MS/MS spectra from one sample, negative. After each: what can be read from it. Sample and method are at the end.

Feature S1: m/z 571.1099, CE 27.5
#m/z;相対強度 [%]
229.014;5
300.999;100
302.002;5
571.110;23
Likely formula C27H24O14 ([M-H]-, ion C27H23O14-). Likely class: Tannins. (p = 0.79).

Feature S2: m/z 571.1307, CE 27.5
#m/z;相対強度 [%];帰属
108.022;59;C6H4O2-•
109.030;12;C6H5O2-
152.012;49;C7H4O4-•
153.020;23;C7H5O4-
285.030;6;
285.062;100;C12H13O8-
285.093;6;C20H13O2-
301.000;7;
Ion formula C24H27O16-; adduct and structure open. Likely class: Organooxygen compounds. (p = 0.92).

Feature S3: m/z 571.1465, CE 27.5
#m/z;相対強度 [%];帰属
65.040;5;
71.014;5;
93.035;4;
107.014;10;
107.050;9;C7H7O-
109.030;7;C6H5O2-
123.009;10;
125.025;69;C6H5O3-
139.004;4;
151.004;7;
151.040;97;C8H7O3-
168.007;4;
169.015;93;C7H5O5-
257.082;12;C15H13O4-
313.057;81;C13H13O9-
314.059;4;
465.103;5;
571.146;100;precursor
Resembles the [M-H]- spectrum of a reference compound (O=C(OCC1OC(Oc2cc(O)c(C(=O)CCc3ccc(O)cc3)c(O)c2)C(O)C(O)C1O)c1cc(O)c(O)c(O)c1, m/z 587.1406); the precursor differs by -O. (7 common, 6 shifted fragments) Ion C28H27O13-, neutral C28H28O13. The link is tentative.

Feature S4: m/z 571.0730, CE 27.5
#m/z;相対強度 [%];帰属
87.009;11;C3H3O3-
108.022;19;C6H4O2-•
109.030;28;C6H5O2-
145.030;17;C9H5O2-
161.025;34;C9H5O3-
171.009;10;
173.025;13;
187.003;12;
188.012;13;
189.020;28;
201.020;16;
214.999;21;
216.006;12;
217.014;20;
229.014;14;
242.994;22;
245.010;19;
259.997;21;
261.005;12;
270.989;55;
273.004;36;
298.983;100;
299.991;14;
301.000;22;
515.083;41;C24H19O13- loss of C2O2
527.084;35;C25H19O13- loss of CO2
543.079;62;C25H19O14- loss of CO
571.073;47;precursor
Tentative composition C26H19O15-. (p = 0.85).

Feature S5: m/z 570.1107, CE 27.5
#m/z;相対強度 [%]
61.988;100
No annotation.

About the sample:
Organism listed for the study: Persicaria chinensis
Mass spectrometer: Q Exactive
Project: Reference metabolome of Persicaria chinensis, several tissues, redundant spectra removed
